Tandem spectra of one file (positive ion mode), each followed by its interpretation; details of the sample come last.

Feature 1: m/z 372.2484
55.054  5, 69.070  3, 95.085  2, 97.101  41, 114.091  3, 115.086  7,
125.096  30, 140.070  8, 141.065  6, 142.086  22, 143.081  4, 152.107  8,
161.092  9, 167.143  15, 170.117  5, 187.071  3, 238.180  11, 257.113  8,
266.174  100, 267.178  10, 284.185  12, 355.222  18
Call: Ion C18H34N3O5+, likely [M+NH4]+ of C18H30N2O5; structure open. Observed at 269 s.
Annotated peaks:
- m/z 55.054 C4H7+
- m/z 97.101 C7H13+
- m/z 115.086 C5H11N2O+
- m/z 125.096 C8H13O+
- m/z 140.070 C7H10NO2+
- m/z 141.065 C6H9N2O2+
- m/z 142.086 C7H12NO2+
- m/z 143.081 C6H11N2O2+
- m/z 152.107 C9H14NO+
- m/z 161.092 C6H13N2O3+
- m/z 167.143 C11H19O+
- m/z 170.117 C9H16NO2+
- m/z 238.180 C14H24NO2+
- m/z 257.113 C11H17N2O5+
- m/z 266.174 C15H24NO3+
- m/z 284.185 C15H26NO4+ (loss of C3H8N2O)
- m/z 355.222 C18H31N2O5+ (loss of NH3)

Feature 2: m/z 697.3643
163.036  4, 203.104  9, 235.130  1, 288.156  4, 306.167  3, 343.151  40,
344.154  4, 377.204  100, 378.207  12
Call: Unknown. Observed at 271 s.

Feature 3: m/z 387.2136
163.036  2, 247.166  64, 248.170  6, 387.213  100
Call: Ion C21H32NaO5+, likely [M+Na]+ of C21H32O5; structure open. Observed at 269 s.
Possible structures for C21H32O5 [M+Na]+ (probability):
- 0.22 Talarolutin B, CC1CC(=O)C2=C(O1)OC1(C)CCC3C(C)(C)C(O)CC(O)C3(C)C1C2
- 0.11 Tricycloalternarene 6a, CC(CCC(O)C(C)(C)O)C1=CCC2(C)OC3=C(CC12)C(=O)CCC3O
- 0.11 Tricycloalternarene E, CC(CO)CCCC(C)C1=CCC2(C)OC3=C(CC12O)C(=O)C(O)CC3
- 0.08 Tricycloalternarene 6b, CC(CCC(O)C(C)(C)O)C1=CCC2(C)OC3=C(CC12)C(=O)C(O)CC3
- 0.48 other
Annotated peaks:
- m/z 247.166 C14H24NaO2+
- m/z 387.213 C21H32NaO5+ precursor

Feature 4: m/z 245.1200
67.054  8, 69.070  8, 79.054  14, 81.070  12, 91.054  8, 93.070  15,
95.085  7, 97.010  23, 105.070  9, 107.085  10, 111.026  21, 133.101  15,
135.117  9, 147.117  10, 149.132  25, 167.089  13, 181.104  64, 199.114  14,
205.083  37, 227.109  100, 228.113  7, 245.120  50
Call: The ion is C12H21O3S+. Observed at 268 s.
Annotated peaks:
- m/z 67.054 C5H7+
- m/z 69.070 C5H9+
- m/z 79.054 C6H7+
- m/z 81.070 C6H9+
- m/z 91.054 C7H7+
- m/z 93.070 C7H9+
- m/z 95.085 C7H11+
- m/z 97.010 C5H5S+
- m/z 105.070 C8H9+
- m/z 107.085 C8H11+
- m/z 111.026 C6H7S+
- m/z 133.101 C10H13+
- m/z 135.117 C10H15+
- m/z 147.117 C11H15+ (loss of CH6O3S)
- m/z 149.132 C11H17+ (loss of CH4O3S)
- m/z 167.089 C10H15S+ (loss of C2H6O3)
- m/z 181.104 C11H17S+ (loss of CH2O2 + H2O)
- m/z 199.114 C11H19OS+ (loss of CH2O2)
- m/z 227.109 C12H19O2S+ (loss of H2O)
- m/z 245.120 C12H21O3S+ precursor

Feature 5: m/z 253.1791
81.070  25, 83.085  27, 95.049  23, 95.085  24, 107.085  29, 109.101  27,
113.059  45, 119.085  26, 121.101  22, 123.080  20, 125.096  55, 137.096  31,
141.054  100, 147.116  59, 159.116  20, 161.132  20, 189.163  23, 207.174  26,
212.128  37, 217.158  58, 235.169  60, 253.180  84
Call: Ion C15H25O3+, likely [M+H]+ of C15H24O3; structure open. Observed at 267 s.
Annotated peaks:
- m/z 81.070 C6H9+
- m/z 83.085 C6H11+
- m/z 95.049 C6H7O+
- m/z 95.085 C7H11+
- m/z 107.085 C8H11+
- m/z 109.101 C8H13+
- m/z 113.059 C6H9O2+
- m/z 119.085 C9H11+
- m/z 123.080 C8H11O+
- m/z 125.096 C8H13O+
- m/z 137.096 C9H13O+
- m/z 141.054 C7H9O3+
- m/z 147.116 C11H15+
- m/z 159.116 C12H15+ (loss of C3H10O3)
- m/z 161.132 C12H17+ (loss of C3H8O3)
- m/z 189.163 C14H21+ (loss of CH2O2 + H2O)
- m/z 207.174 C14H23O+ (loss of CH2O2)
- m/z 217.158 C15H21O+ (loss of 2 H2O)
- m/z 235.169 C15H23O2+ (loss of H2O)
- m/z 253.180 C15H25O3+ precursor

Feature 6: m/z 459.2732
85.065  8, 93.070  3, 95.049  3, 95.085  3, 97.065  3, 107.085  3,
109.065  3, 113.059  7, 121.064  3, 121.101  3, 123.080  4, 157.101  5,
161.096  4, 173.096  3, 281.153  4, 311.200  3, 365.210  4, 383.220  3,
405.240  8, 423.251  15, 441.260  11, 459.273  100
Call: The ion is C27H39O6+. Observed at 264 s.
Annotated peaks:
- m/z 85.065 C5H9O+
- m/z 93.070 C7H9+
- m/z 95.049 C6H7O+
- m/z 95.085 C7H11+
- m/z 97.065 C6H9O+
- m/z 107.085 C8H11+
- m/z 109.065 C7H9O+
- m/z 113.059 C6H9O2+
- m/z 121.064 C8H9O+
- m/z 123.080 C8H11O+
- m/z 157.101 C12H13+
- m/z 161.096 C11H13O+
- m/z 173.096 C12H13O+
- m/z 281.153 C19H21O2+
- m/z 311.200 C21H27O2+
- m/z 365.210 C24H29O3+ (loss of C3H10O3)
- m/z 383.220 C24H31O4+ (loss of C3H8O2)
- m/z 423.251 C27H35O4+ (loss of 2 H2O)
- m/z 459.273 C27H39O6+ precursor

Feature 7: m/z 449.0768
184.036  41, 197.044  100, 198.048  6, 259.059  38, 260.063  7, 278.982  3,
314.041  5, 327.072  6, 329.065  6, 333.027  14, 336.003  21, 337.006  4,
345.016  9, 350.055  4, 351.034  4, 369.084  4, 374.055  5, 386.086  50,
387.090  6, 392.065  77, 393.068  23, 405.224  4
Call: No confident match or formula. Observed at 268 s.

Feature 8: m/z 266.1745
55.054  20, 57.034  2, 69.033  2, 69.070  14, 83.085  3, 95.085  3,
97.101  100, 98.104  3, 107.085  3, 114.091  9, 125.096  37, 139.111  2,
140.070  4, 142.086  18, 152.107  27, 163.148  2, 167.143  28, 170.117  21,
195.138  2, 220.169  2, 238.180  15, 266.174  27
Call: The ion is C15H24NO3+. Observed at 271 s.
Annotated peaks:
- m/z 55.054 C4H7+
- m/z 69.070 C5H9+
- m/z 97.101 C7H13+
- m/z 114.091 C6H12NO+
- m/z 125.096 C8H13O+
- m/z 142.086 C7H12NO2+
- m/z 152.107 C9H14NO+
- m/z 167.143 C11H19O+ (loss of C4H5NO2)
- m/z 170.117 C9H16NO2+ (loss of C6H8O)
- m/z 238.180 C14H24NO2+ (loss of CO)
- m/z 266.174 C15H24NO3+ precursor

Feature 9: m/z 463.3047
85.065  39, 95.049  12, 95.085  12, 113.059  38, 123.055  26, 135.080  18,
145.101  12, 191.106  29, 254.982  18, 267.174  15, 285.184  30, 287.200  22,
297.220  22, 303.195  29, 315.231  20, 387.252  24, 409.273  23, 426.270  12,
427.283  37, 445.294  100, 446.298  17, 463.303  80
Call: The ion is C27H43O6+. Likely class: Steroids and steroid derivatives. Observed at 272 s.
Annotated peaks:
- m/z 85.065 C5H9O+
- m/z 95.049 C6H7O+
- m/z 95.085 C7H11+
- m/z 113.059 C6H9O2+
- m/z 135.080 C9H11O+
- m/z 145.101 C11H13+
- m/z 191.106 C12H15O2+
- m/z 285.184 C19H25O2+
- m/z 287.200 C19H27O2+
- m/z 297.220 C21H29O+
- m/z 303.195 C19H27O3+
- m/z 315.231 C21H31O2+
- m/z 387.252 C24H35O4+ (loss of C3H8O2)
- m/z 409.273 C27H37O3+ (loss of 3 H2O)
- m/z 427.283 C27H39O4+ (loss of 2 H2O)
- m/z 445.294 C27H41O5+ (loss of H2O)
- m/z 463.303 C27H43O6+ precursor

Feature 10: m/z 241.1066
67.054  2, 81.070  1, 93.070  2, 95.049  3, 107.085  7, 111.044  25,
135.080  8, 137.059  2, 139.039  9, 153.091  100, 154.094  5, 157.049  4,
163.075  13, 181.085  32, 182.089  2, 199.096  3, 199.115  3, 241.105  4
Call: Ion C12H17O5+, likely [M+H]+ of C12H16O5; structure open. Observed at 269 s.
Annotated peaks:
- m/z 107.085 C8H11+
- m/z 111.044 C6H7O2+
- m/z 135.080 C9H11O+
- m/z 139.039 C7H7O3+
- m/z 153.091 C9H13O2+ (loss of C3H4O3)
- m/z 163.075 C10H11O2+ (loss of C2H6O3)
- m/z 181.085 C10H13O3+ (loss of C2H4O2)
- m/z 241.105 C12H17O5+ precursor

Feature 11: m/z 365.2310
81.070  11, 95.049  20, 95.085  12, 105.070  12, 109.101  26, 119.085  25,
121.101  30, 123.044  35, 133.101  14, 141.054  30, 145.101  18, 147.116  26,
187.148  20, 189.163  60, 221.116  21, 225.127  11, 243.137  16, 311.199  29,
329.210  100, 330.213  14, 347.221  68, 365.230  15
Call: The ion is C21H33O5+. Observed at 270 s.
Annotated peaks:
- m/z 81.070 C6H9+
- m/z 95.049 C6H7O+
- m/z 95.085 C7H11+
- m/z 105.070 C8H9+
- m/z 109.101 C8H13+
- m/z 119.085 C9H11+
- m/z 123.044 C7H7O2+
- m/z 133.101 C10H13+
- m/z 141.054 C7H9O3+
- m/z 145.101 C11H13+
- m/z 147.116 C11H15+
- m/z 187.148 C14H19+
- m/z 189.163 C14H21+
- m/z 221.116 C13H17O3+
- m/z 311.199 C21H27O2+ (loss of 3 H2O)
- m/z 329.210 C21H29O3+ (loss of 2 H2O)
- m/z 347.221 C21H31O4+ (loss of H2O)
- m/z 365.230 C21H33O5+ precursor

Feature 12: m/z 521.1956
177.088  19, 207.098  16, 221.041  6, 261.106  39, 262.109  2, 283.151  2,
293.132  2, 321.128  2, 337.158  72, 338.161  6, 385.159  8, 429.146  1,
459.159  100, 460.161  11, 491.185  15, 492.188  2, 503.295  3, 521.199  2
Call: No annotation. Observed at 270 s.

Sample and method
Sample origin: Alternaria
Instrument: Q Exactive
Time: 3 weeks
Method: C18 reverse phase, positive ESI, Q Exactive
Material: fungal culture extract
Extract: ethyl acetate
Data set: Chemical and Genetic Fungal Diversity
